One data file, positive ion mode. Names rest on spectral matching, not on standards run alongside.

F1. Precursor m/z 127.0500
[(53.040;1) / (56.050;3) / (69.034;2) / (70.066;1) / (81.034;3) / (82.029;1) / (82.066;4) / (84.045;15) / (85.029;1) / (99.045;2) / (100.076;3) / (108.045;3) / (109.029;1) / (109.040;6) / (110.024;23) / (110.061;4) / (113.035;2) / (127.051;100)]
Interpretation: Tentative: Thymine (C5H6N2O2, [M+H]+), Cc1cnc(O)nc1O, or a close isomer. Class: Organoheterocyclic compounds > Diazines. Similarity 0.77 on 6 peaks. Observed at 154 s.

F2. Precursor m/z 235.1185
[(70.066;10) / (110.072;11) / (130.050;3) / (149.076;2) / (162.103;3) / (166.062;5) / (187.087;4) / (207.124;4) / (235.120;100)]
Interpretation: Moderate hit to Cyclo(his-pro), O=C1NC(Cc2cnc[nH]2)C(=O)N2CCCC12; C11H14N4O2 as [M+H]+. The formula is firmer than the structure. Belongs to Organic acids and derivatives / Carboxylic acids and derivatives. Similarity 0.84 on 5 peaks. Observed at 177 s.

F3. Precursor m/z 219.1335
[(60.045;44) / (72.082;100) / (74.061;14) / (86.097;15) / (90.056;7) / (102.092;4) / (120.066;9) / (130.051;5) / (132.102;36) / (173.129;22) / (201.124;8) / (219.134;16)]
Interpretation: [M+H]+ of C9H18N2O4. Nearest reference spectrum Ser-Ile, CCC(C)C(NC(=O)C(N)CO)C(=O)O; the fit is partial, so an isomer is as likely. Compound class: Carboxylic acids and derivatives. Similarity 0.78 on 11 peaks. Observed at 470 s.

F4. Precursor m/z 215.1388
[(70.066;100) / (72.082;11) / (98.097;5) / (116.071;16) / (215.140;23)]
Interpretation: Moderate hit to H-Pro-Val-OH, CC(C)C(NC(=O)C1CCCN1)C(=O)O; C10H18N2O3 as [M+H]+. The formula is firmer than the structure. Belongs to Organic acids and derivatives > Carboxylic acids and derivatives. Observed at 492 s.

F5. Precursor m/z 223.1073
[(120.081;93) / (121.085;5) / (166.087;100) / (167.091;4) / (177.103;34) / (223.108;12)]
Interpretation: Putatively Glycyl-L-phenylalanine (C11H14N2O3, [M+H]+): NCC(=O)NC(Cc1ccccc1)C(=O)O Regioisomers cannot be ruled out by MS2. Class: Carboxylic acids and derivatives. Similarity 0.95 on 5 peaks. Observed at 506 s.

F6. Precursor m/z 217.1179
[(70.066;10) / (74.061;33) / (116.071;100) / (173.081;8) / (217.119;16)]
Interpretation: Characteristic ions: 70.066 pyrrolinium (proline/pyrrolidine immonium). Formula C9H16N2O4, ion [M+H]+. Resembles H-thr-pro-oh (CC(O)C(N)C(=O)N1CCCC1C(=O)O) but not peak for peak; possibly an isomer. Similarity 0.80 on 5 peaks. Observed at 569 s.

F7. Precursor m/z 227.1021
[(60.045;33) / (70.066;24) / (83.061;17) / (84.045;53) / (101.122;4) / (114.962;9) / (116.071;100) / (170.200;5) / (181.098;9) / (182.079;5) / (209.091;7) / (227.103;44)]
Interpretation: Diagnostic: 70.066 pyrrolinium (proline/pyrrolidine immonium). Tentative: PyroGlu-Pro (C10H14N2O4, [M+H]+), O=C1CCC(C(=O)N2CCCC2C(=O)O)N1, or a close isomer. Belongs to Organic acids and derivatives > Carboxylic acids and derivatives. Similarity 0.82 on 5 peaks. Observed at 652 s.

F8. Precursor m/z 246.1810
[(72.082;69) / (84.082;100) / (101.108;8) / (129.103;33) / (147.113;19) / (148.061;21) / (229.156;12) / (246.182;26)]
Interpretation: Formula C11H23N3O3, ion [M+H]+. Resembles Lysylvaline (CC(C)C(NC(=O)C(N)CCCCN)C(=O)O) but not peak for peak; possibly an isomer. Compound class: Organic acids and derivatives / Carboxylic acids and derivatives. Observed at 818 s.

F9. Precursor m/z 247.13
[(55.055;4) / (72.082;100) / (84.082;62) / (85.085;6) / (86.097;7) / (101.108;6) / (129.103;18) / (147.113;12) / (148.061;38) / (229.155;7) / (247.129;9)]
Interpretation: [M+H]+ of C10H18N2O5. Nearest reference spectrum Val-Glu, CC(C)C(N)C(=O)NC(CCC(=O)O)C(=O)O; the fit is partial, so an isomer is as likely. Compound class: Organic acids and derivatives / Carboxylic acids and derivatives. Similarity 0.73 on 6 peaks. Observed at 820 s.

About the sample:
Instrument: Q Exactive
Study design: Heterotrophic bacterial isolates from Avena (oat) rhizosphere were grown in plant exudate medium to study which exudate compounds they take up. Spent medium of each isolate is compared with a control spent medium without bacteria.
Preparation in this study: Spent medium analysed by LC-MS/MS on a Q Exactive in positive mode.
This injection: material: spent medium; method: Q Exactive, positive mode, LC-MS/MS; treatment: no bacteria (control); run type: medium control
Project: Avena isolates exudates uptake
Accession: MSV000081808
